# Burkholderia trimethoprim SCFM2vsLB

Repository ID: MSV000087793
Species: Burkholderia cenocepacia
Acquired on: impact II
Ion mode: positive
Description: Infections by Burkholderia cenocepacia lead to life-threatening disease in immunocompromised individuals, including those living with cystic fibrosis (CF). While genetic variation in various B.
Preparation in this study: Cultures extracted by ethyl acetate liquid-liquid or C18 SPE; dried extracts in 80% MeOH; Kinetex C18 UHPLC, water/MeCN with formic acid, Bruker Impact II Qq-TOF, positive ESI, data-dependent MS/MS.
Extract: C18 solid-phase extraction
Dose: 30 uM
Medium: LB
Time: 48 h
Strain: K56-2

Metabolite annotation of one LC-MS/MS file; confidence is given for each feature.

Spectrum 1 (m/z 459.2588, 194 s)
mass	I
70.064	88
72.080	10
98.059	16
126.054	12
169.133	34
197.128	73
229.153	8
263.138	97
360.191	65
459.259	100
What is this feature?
C24H35N4O5+; most likely C24H34N4O5 as [M+H]+. No structure assigned. Class: Polypeptides.
Annotated peaks: 70.064: C4H8N+; 72.080: C4H10N+; 98.059: C5H8NO+; 126.054: C6H8NO2+; 169.133: C9H17N2O+; 197.128: C10H17N2O2+; 229.153: C11H21N2O3+; 263.138: C14H19N2O3+ loss of C10H16N2O2; 360.191: C19H26N3O4+ loss of C5H9NO; 459.259: precursor
Candidates for C24H34N4O5 [M+H]+, with the chance of each: CC(C)C(N)C(=O)N1CCCC1C(=O)N1CCCC1C(=O)NC(Cc1ccccc1)C(=O)O (in silico): 22%; something else: 78%

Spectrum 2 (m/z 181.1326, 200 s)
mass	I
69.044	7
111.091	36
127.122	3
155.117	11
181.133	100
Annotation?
C10H17N2O+; most likely C10H16N2O as [M+H]+. No structure assigned. Class: Azoles.
Annotated peaks: 69.044: C3H5N2+ loss of C7H12O; 111.091: C6H11N2+ loss of C4H6O; 127.122: C7H15N2+ loss of C3H2O; 155.117: C8H15N2O+ loss of C2H2; 181.133: precursor

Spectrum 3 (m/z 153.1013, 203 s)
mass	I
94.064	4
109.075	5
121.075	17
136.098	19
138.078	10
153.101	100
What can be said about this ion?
C8H13N2O+; most likely C8H12N2O as [M+H]+. No structure assigned.
Annotated peaks: 94.064: C6H8N+ loss of C2H5NO; 109.075: C6H9N2+ loss of C2H4O; 121.075: C7H9N2+ loss of CH4O; 153.101: precursor
Candidates for C8H12N2O [M+H]+, with the chance of each: 4-(hydroxylamino)-N,N-dimethylaniline, CN(C)c1ccc(NO)cc1: 26%; N,N,2-trimethyl-1-oxidopyridin-1-ium-4-amine, Cc1cc(N(C)C)cc[n+]1[O-]: 3%; something else: 71%

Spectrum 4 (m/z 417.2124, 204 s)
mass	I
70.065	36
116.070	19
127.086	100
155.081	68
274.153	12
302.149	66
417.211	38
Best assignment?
C21H29N4O5+; most likely C21H28N4O5 as [M+H]+. No structure assigned. Class: Polypeptides.
Annotated peaks: 70.065: C4H8N+; 116.070: C5H10NO2+; 127.086: C6H11N2O+; 155.081: C7H11N2O2+; 274.153: C15H20N3O2+ loss of C6H9NO3; 302.149: C16H20N3O3+ loss of C5H9NO2; 417.211: precursor
Candidates for C21H28N4O5 [M+H]+, with the chance of each: NCC(=O)N1CCCC1C(=O)NC(Cc1ccccc1)C(=O)N1CCCC1C(=O)O (in silico): 21%; something else: 79%

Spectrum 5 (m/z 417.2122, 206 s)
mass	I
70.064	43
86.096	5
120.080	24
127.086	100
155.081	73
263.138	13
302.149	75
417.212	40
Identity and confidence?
C21H29N4O5+; most likely C21H28N4O5 as [M+H]+. No structure assigned. Class: Polypeptides.
Annotated peaks: 70.064: C4H8N+; 86.096: C5H12N+; 120.080: C8H10N+; 127.086: C6H11N2O+; 155.081: C7H11N2O2+; 263.138: C14H19N2O3+ loss of C7H10N2O2; 302.149: C16H20N3O3+ loss of C5H9NO2; 417.212: precursor
Candidates for C21H28N4O5 [M+H]+, with the chance of each: NCC(=O)N1CCCC1C(=O)NC(Cc1ccccc1)C(=O)N1CCCC1C(=O)O (in silico): 21%; something else: 79%

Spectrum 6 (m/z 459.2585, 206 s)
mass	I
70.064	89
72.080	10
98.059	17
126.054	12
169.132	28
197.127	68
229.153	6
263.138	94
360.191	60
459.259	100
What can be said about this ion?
C24H35N4O5+; most likely C24H34N4O5 as [M+H]+. No structure assigned.
Annotated peaks: 70.064: C4H8N+; 72.080: C4H10N+; 98.059: C5H8NO+; 126.054: C6H8NO2+; 169.132: C9H17N2O+; 197.127: C10H17N2O2+; 229.153: C11H21N2O3+; 263.138: C14H19N2O3+ loss of C10H16N2O2; 360.191: C19H26N3O4+ loss of C5H9NO; 459.259: precursor
Candidates for C24H34N4O5 [M+H]+, with the chance of each: CC(C)C(N)C(=O)N1CCCC1C(=O)N1CCCC1C(=O)NC(Cc1ccccc1)C(=O)O (in silico): 22%; something else: 78%

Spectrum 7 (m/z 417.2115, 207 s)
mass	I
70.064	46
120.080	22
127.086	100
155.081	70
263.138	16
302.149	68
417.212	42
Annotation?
C21H29N4O5+; most likely C21H28N4O5 as [M+H]+. No structure assigned. Class: Polypeptides.
Annotated peaks: 70.064: C4H8N+; 120.080: C8H10N+; 127.086: C6H11N2O+; 155.081: C7H11N2O2+; 263.138: C14H19N2O3+ loss of C7H10N2O2; 302.149: C16H20N3O3+ loss of C5H9NO2; 417.212: precursor
Candidates for C21H28N4O5 [M+H]+, with the chance of each: NCC(=O)N1CCCC1C(=O)NC(Cc1ccccc1)C(=O)N1CCCC1C(=O)O (in silico): 21%; something else: 79%

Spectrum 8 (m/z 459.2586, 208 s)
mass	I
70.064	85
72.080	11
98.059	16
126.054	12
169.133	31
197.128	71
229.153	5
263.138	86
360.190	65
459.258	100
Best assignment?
C24H35N4O5+; most likely C24H34N4O5 as [M+H]+. No structure assigned. Class: Polypeptides.
Annotated peaks: 70.064: C4H8N+; 72.080: C4H10N+; 98.059: C5H8NO+; 126.054: C6H8NO2+; 169.133: C9H17N2O+; 197.128: C10H17N2O2+; 229.153: C11H21N2O3+; 263.138: C14H19N2O3+ loss of C10H16N2O2; 360.190: C19H26N3O4+ loss of C5H9NO; 459.258: precursor
Candidates for C24H34N4O5 [M+H]+, with the chance of each: CC(C)C(N)C(=O)N1CCCC1C(=O)N1CCCC1C(=O)NC(Cc1ccccc1)C(=O)O (in silico): 22%; something else: 78%

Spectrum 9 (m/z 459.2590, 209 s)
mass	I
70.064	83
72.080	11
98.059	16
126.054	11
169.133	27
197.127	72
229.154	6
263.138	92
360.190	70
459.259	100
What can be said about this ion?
C24H35N4O5+; most likely C24H34N4O5 as [M+H]+. No structure assigned.
Annotated peaks: 70.064: C4H8N+; 72.080: C4H10N+; 98.059: C5H8NO+; 126.054: C6H8NO2+; 169.133: C9H17N2O+; 197.127: C10H17N2O2+; 229.154: C11H21N2O3+; 263.138: C14H19N2O3+ loss of C10H16N2O2; 360.190: C19H26N3O4+ loss of C5H9NO; 459.259: precursor
Candidates for C24H34N4O5 [M+H]+, with the chance of each: CC(C)C(N)C(=O)N1CCCC1C(=O)N1CCCC1C(=O)NC(Cc1ccccc1)C(=O)O (in silico): 22%; something else: 78%

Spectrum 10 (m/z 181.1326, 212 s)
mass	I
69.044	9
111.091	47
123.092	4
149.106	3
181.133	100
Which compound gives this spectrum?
C10H17N2O+; most likely C10H16N2O as [M+H]+. No structure assigned.
Annotated peaks: 69.044: C3H5N2+ loss of C7H12O; 111.091: C6H11N2+ loss of C4H6O; 123.092: C7H11N2+ loss of C3H6O; 149.106: C9H13N2+ loss of CH4O; 181.133: precursor

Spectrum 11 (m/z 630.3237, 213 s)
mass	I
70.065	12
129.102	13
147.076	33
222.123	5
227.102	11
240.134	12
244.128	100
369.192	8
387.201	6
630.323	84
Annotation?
C30H44N7O8+; most likely C30H43N7O8 as [M+H]+. No structure assigned.
Annotated peaks: 70.065: C4H8N+; 129.102: C6H13N2O+; 147.076: C5H11N2O3+; 222.123: C11H16N3O2+; 240.134: C11H18N3O3+; 630.323: precursor
Candidates for C30H43N7O8 [M+H]+, with the chance of each: NCCCCC(NC(=O)C1CCC(=O)N1)C(=O)NC(Cc1ccccc1)C(=O)N1CCCC1C(=O)NC(CCC(N)=O)C(=O)O (in silico): 23%; something else: 77%

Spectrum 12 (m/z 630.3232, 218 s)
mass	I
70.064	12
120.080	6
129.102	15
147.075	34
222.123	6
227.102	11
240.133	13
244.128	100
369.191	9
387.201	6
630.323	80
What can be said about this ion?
C30H44N7O8+; most likely C30H43N7O8 as [M+H]+. No structure assigned. Class: Polypeptides.
Annotated peaks: 70.064: C4H8N+; 120.080: C8H10N+; 129.102: C6H13N2O+; 147.075: C5H11N2O3+; 222.123: C11H16N3O2+; 240.133: C11H18N3O3+; 630.323: precursor
Candidates for C30H43N7O8 [M+H]+, with the chance of each: NCCCCC(NC(=O)C1CCC(=O)N1)C(=O)NC(Cc1ccccc1)C(=O)N1CCCC1C(=O)NC(CCC(N)=O)C(=O)O (in silico): 23%; something else: 77%

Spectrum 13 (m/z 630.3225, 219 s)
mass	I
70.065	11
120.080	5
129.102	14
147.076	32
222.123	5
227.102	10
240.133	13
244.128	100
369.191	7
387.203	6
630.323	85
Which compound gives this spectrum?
C30H44N7O8+; most likely C30H43N7O8 as [M+H]+. No structure assigned. Class: Polypeptides.
Annotated peaks: 70.065: C4H8N+; 120.080: C8H10N+; 129.102: C6H13N2O+; 147.076: C5H11N2O3+; 222.123: C11H16N3O2+; 240.133: C11H18N3O3+; 630.323: precursor
Candidates for C30H43N7O8 [M+H]+, with the chance of each: NCCCCC(NC(=O)C1CCC(=O)N1)C(=O)NC(Cc1ccccc1)C(=O)N1CCCC1C(=O)NC(CCC(N)=O)C(=O)O (in silico): 23%; something else: 77%

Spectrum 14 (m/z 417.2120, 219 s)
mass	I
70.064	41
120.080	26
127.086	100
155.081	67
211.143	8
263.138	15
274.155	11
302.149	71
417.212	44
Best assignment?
C21H29N4O5+; most likely C21H28N4O5 as [M+H]+. No structure assigned.
Annotated peaks: 70.064: C4H8N+; 120.080: C8H10N+; 127.086: C6H11N2O+; 155.081: C7H11N2O2+; 211.143: C11H19N2O2+; 263.138: C14H19N2O3+ loss of C7H10N2O2; 302.149: C16H20N3O3+ loss of C5H9NO2; 417.212: precursor
Candidates for C21H28N4O5 [M+H]+, with the chance of each: NCC(=O)N1CCCC1C(=O)NC(Cc1ccccc1)C(=O)N1CCCC1C(=O)O (in silico): 21%; something else: 79%

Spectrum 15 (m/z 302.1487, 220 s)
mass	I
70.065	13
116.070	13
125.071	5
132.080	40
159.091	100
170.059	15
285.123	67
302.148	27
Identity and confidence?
trp-pro, NC(Cc1c[nH]c2ccccc12)C(=O)N1CCCC1C(=O)O or a close isomer (C16H19N3O3, [M+H]+). Class: Carboxylic acids and derivatives.
Annotated peaks: 70.065: C4H8N+; 116.070: C5H10NO2+ loss of C11H10N2O; 125.071: C6H9N2O+ loss of C10H11NO2; 132.080: C9H10N+ loss of C7H10N2O3; 159.091: C10H11N2+ loss of C6H9NO3; 170.059: C11H8NO+ loss of C5H12N2O2; 285.123: C16H17N2O3+ loss of NH3; 302.148: precursor
Candidates for C16H19N3O3 [M+H]+, with the chance of each: trp-pro, NC(Cc1c[nH]c2ccccc12)C(=O)N1CCCC1C(=O)O: 92%; something else: 8%

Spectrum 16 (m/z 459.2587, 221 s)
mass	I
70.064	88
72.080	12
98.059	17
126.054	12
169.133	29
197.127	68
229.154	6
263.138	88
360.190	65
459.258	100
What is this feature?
C24H35N4O5+; most likely C24H34N4O5 as [M+H]+. No structure assigned.
Annotated peaks: 70.064: C4H8N+; 72.080: C4H10N+; 98.059: C5H8NO+; 126.054: C6H8NO2+; 169.133: C9H17N2O+; 197.127: C10H17N2O2+; 229.154: C11H21N2O3+; 263.138: C14H19N2O3+ loss of C10H16N2O2; 360.190: C19H26N3O4+ loss of C5H9NO; 459.258: precursor
Candidates for C24H34N4O5 [M+H]+, with the chance of each: CC(C)C(N)C(=O)N1CCCC1C(=O)N1CCCC1C(=O)NC(Cc1ccccc1)C(=O)O (in silico): 22%; something else: 78%

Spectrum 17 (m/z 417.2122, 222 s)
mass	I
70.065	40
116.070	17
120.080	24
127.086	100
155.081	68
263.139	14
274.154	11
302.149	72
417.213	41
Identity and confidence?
C21H29N4O5+; most likely C21H28N4O5 as [M+H]+. No structure assigned. Class: Polypeptides.
Annotated peaks: 70.065: C4H8N+; 116.070: C5H10NO2+; 120.080: C8H10N+; 127.086: C6H11N2O+; 155.081: C7H11N2O2+; 274.154: C15H20N3O2+ loss of C6H9NO3; 302.149: C16H20N3O3+ loss of C5H9NO2; 417.213: precursor
Candidates for C21H28N4O5 [M+H]+, with the chance of each: NCC(=O)N1CCCC1C(=O)NC(Cc1ccccc1)C(=O)N1CCCC1C(=O)O (in silico): 21%; something else: 79%

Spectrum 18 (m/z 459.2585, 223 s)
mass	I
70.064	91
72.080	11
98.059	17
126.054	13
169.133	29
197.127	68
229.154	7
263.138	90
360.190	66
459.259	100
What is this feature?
C24H35N4O5+; most likely C24H34N4O5 as [M+H]+. No structure assigned. Class: Polypeptides.
Annotated peaks: 70.064: C4H8N+; 72.080: C4H10N+; 98.059: C5H8NO+; 126.054: C6H8NO2+; 169.133: C9H17N2O+; 197.127: C10H17N2O2+; 229.154: C11H21N2O3+; 263.138: C14H19N2O3+ loss of C10H16N2O2; 360.190: C19H26N3O4+ loss of C5H9NO; 459.259: precursor
Candidates for C24H34N4O5 [M+H]+, with the chance of each: CC(C)C(N)C(=O)N1CCCC1C(=O)N1CCCC1C(=O)NC(Cc1ccccc1)C(=O)O (in silico): 22%; something else: 78%

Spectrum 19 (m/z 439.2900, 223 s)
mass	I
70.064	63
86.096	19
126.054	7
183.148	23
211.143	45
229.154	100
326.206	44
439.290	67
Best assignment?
C22H39N4O5+; most likely C22H38N4O5 as [M+H]+. No structure assigned.
Annotated peaks: 70.064: C4H8N+; 86.096: C5H12N+; 126.054: C6H8NO2+; 183.148: C10H19N2O+; 211.143: C11H19N2O2+; 229.154: C11H21N2O3+; 439.290: precursor
Candidates for C22H38N4O5 [M+H]+, with the chance of each: CC(C)CC(N)C(=O)N1CCCC1C(=O)N1CCCC1C(=O)NC(CC(C)C)C(=O)O: 4%; CCC(C)C(NC(=O)C1CCCN1C(=O)C1CCCN1C(=O)C(N)CC(C)C)C(=O)O (in silico): 4%; CCC(C)C(N)C(=O)N1CCCC1C(=O)N1CCCC1C(=O)NC(C(=O)O)C(C)CC (in silico): 3%; CCC(C)C(N)C(=O)N1CCCC1C(=O)N1CCCC1C(=O)NC(CC(C)C)C(=O)O (in silico): 3%; something else: 86%

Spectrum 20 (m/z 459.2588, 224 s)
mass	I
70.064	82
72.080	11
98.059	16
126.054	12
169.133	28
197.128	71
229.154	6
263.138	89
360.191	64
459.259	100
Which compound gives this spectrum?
C24H35N4O5+; most likely C24H34N4O5 as [M+H]+. No structure assigned.
Annotated peaks: 70.064: C4H8N+; 72.080: C4H10N+; 98.059: C5H8NO+; 126.054: C6H8NO2+; 169.133: C9H17N2O+; 197.128: C10H17N2O2+; 229.154: C11H21N2O3+; 263.138: C14H19N2O3+ loss of C10H16N2O2; 360.191: C19H26N3O4+ loss of C5H9NO; 459.259: precursor
Candidates for C24H34N4O5 [M+H]+, with the chance of each: CC(C)C(N)C(=O)N1CCCC1C(=O)N1CCCC1C(=O)NC(Cc1ccccc1)C(=O)O (in silico): 22%; something else: 78%

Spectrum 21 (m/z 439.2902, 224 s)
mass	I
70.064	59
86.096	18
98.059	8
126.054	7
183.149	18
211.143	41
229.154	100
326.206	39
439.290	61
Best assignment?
C22H39N4O5+; most likely C22H38N4O5 as [M+H]+. No structure assigned. Class: Polypeptides.
Annotated peaks: 70.064: C4H8N+; 86.096: C5H12N+; 98.059: C5H8NO+; 126.054: C6H8NO2+; 183.149: C10H19N2O+; 211.143: C11H19N2O2+; 229.154: C11H21N2O3+; 439.290: precursor
Candidates for C22H38N4O5 [M+H]+, with the chance of each: CC(C)CC(N)C(=O)N1CCCC1C(=O)N1CCCC1C(=O)NC(CC(C)C)C(=O)O: 4%; CCC(C)C(NC(=O)C1CCCN1C(=O)C1CCCN1C(=O)C(N)CC(C)C)C(=O)O (in silico): 4%; CCC(C)C(N)C(=O)N1CCCC1C(=O)N1CCCC1C(=O)NC(C(=O)O)C(C)CC (in silico): 3%; CCC(C)C(N)C(=O)N1CCCC1C(=O)N1CCCC1C(=O)NC(CC(C)C)C(=O)O (in silico): 3%; something else: 86%

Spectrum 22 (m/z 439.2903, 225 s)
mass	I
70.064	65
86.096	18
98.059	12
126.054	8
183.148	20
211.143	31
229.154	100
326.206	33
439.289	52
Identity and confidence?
C22H39N4O5+; most likely C22H38N4O5 as [M+H]+. No structure assigned. Class: Polypeptides.
Annotated peaks: 70.064: C4H8N+; 86.096: C5H12N+; 98.059: C5H8NO+; 126.054: C6H8NO2+; 183.148: C10H19N2O+; 211.143: C11H19N2O2+; 229.154: C11H21N2O3+; 326.206: C16H28N3O4+ loss of C6H11NO; 439.289: precursor
Candidates for C22H38N4O5 [M+H]+, with the chance of each: CC(C)CC(N)C(=O)N1CCCC1C(=O)N1CCCC1C(=O)NC(CC(C)C)C(=O)O: 4%; CCC(C)C(NC(=O)C1CCCN1C(=O)C1CCCN1C(=O)C(N)CC(C)C)C(=O)O (in silico): 4%; CCC(C)C(N)C(=O)N1CCCC1C(=O)N1CCCC1C(=O)NC(C(=O)O)C(C)CC (in silico): 3%; CCC(C)C(N)C(=O)N1CCCC1C(=O)N1CCCC1C(=O)NC(CC(C)C)C(=O)O (in silico): 3%; something else: 86%

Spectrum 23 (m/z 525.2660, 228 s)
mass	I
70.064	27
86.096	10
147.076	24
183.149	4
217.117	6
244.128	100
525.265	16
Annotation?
C23H37N6O8+; most likely C23H36N6O8 as [M+H]+. No structure assigned. Class: Polypeptides.
Annotated peaks: 70.064: C4H8N+; 86.096: C5H12N+; 147.076: C5H11N2O3+; 183.149: C10H19N2O+; 244.128: C10H18N3O4+; 525.265: precursor
Candidates for C23H36N6O8 [M+H]+, with the chance of each: CC(C)CC(NC(=O)CNC(=O)C1CCC(=O)N1)C(=O)N1CCCC1C(=O)NC(CCC(N)=O)C(=O)O (in silico): 9%; CCC(C)C(NC(=O)CNC(=O)C1CCC(=O)N1)C(=O)N1CCCC1C(=O)NC(CCC(N)=O)C(=O)O (in silico): 4%; something else: 87%

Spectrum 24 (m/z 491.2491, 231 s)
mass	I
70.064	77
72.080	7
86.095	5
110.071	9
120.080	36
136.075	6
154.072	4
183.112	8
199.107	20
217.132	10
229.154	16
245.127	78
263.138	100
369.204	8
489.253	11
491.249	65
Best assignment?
C24H35N4O7+; most likely C24H34N4O7 as [M+H]+. No structure assigned.
Annotated peaks: 70.064: C4H8N+; 72.080: C4H10N+; 86.095: C5H12N+; 110.071: C5H8N3+; 120.080: C8H10N+; 136.075: C8H10NO+; 183.112: C9H15N2O2+; 199.107: C9H15N2O3+; 217.132: C13H17N2O+; 229.154: C11H21N2O3+; 245.127: C14H17N2O2+; 263.138: C14H19N2O3+; 491.249: precursor
Candidates for C24H34N4O7 [M+H]+, with the chance of each: CC(C)C(NC(=O)C(CCC(=O)O)NC(=O)C1CCCN1C(=O)C(N)Cc1ccccc1)C(=O)O (in silico): 8%; CC(C)C(N)C(=O)NC(CCC(=O)O)C(=O)N1CCCC1C(=O)NC(Cc1ccccc1)C(=O)O (in silico): 5%; something else: 87%

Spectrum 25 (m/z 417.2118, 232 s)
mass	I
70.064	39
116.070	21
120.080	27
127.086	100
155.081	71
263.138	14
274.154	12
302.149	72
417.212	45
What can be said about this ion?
C21H29N4O5+; most likely C21H28N4O5 as [M+H]+. No structure assigned. Class: Polypeptides.
Annotated peaks: 70.064: C4H8N+; 116.070: C5H10NO2+; 120.080: C8H10N+; 127.086: C6H11N2O+; 155.081: C7H11N2O2+; 263.138: C14H19N2O3+ loss of C7H10N2O2; 274.154: C15H20N3O2+ loss of C6H9NO3; 302.149: C16H20N3O3+ loss of C5H9NO2; 417.212: precursor
Candidates for C21H28N4O5 [M+H]+, with the chance of each: NCC(=O)N1CCCC1C(=O)NC(Cc1ccccc1)C(=O)N1CCCC1C(=O)O (in silico): 21%; something else: 79%

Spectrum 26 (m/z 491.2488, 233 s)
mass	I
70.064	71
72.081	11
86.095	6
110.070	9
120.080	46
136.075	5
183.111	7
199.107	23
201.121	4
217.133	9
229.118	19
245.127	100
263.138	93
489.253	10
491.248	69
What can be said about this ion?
C24H35N4O7+; most likely C24H34N4O7 as [M+H]+. No structure assigned.
Annotated peaks: 70.064: C4H8N+; 72.081: C4H10N+; 86.095: C5H12N+; 110.070: C5H8N3+; 120.080: C8H10N+; 136.075: C8H10NO+; 183.111: C9H15N2O2+; 199.107: C9H15N2O3+; 201.121: C9H17N2O3+; 217.133: C13H17N2O+; 229.118: C10H17N2O4+; 245.127: C14H17N2O2+; 263.138: C14H19N2O3+; 491.248: precursor
Candidates for C24H34N4O7 [M+H]+, with the chance of each: CC(C)C(NC(=O)C(CCC(=O)O)NC(=O)C1CCCN1C(=O)C(N)Cc1ccccc1)C(=O)O (in silico): 8%; CC(C)C(N)C(=O)NC(CCC(=O)O)C(=O)N1CCCC1C(=O)NC(Cc1ccccc1)C(=O)O (in silico): 5%; something else: 87%

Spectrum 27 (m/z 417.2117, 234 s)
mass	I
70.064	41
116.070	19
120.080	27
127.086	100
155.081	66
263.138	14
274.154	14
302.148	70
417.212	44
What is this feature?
C21H29N4O5+; most likely C21H28N4O5 as [M+H]+. No structure assigned.
Annotated peaks: 70.064: C4H8N+; 116.070: C5H10NO2+; 120.080: C8H10N+; 127.086: C6H11N2O+; 155.081: C7H11N2O2+; 263.138: C14H19N2O3+ loss of C7H10N2O2; 274.154: C15H20N3O2+ loss of C6H9NO3; 302.148: C16H20N3O3+ loss of C5H9NO2; 417.212: precursor
Candidates for C21H28N4O5 [M+H]+, with the chance of each: NCC(=O)N1CCCC1C(=O)NC(Cc1ccccc1)C(=O)N1CCCC1C(=O)O (in silico): 21%; something else: 79%

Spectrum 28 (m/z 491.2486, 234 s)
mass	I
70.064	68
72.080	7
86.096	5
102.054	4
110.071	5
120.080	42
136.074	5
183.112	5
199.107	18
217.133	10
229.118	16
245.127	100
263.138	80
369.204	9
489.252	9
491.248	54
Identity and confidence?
C24H35N4O7+; most likely C24H34N4O7 as [M+H]+. No structure assigned.
Annotated peaks: 70.064: C4H8N+; 72.080: C4H10N+; 86.096: C5H12N+; 102.054: C4H8NO2+; 110.071: C5H8N3+; 120.080: C8H10N+; 136.074: C8H10NO+; 183.112: C9H15N2O2+; 199.107: C9H15N2O3+; 217.133: C13H17N2O+; 229.118: C10H17N2O4+; 245.127: C14H17N2O2+; 263.138: C14H19N2O3+; 491.248: precursor
Candidates for C24H34N4O7 [M+H]+, with the chance of each: CC(C)C(NC(=O)C(CCC(=O)O)NC(=O)C1CCCN1C(=O)C(N)Cc1ccccc1)C(=O)O (in silico): 8%; CC(C)C(N)C(=O)NC(CCC(=O)O)C(=O)N1CCCC1C(=O)NC(Cc1ccccc1)C(=O)O (in silico): 5%; something else: 87%

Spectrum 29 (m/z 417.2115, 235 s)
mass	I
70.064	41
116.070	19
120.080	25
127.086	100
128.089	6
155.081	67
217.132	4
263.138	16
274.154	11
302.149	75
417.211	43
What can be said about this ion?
C21H29N4O5+; most likely C21H28N4O5 as [M+H]+. No structure assigned. Class: Polypeptides.
Annotated peaks: 70.064: C4H8N+; 116.070: C5H10NO2+; 120.080: C8H10N+; 127.086: C6H11N2O+; 155.081: C7H11N2O2+; 217.132: C13H17N2O+; 263.138: C14H19N2O3+ loss of C7H10N2O2; 274.154: C15H20N3O2+ loss of C6H9NO3; 302.149: C16H20N3O3+ loss of C5H9NO2; 417.211: precursor
Candidates for C21H28N4O5 [M+H]+, with the chance of each: NCC(=O)N1CCCC1C(=O)NC(Cc1ccccc1)C(=O)N1CCCC1C(=O)O (in silico): 21%; something else: 79%
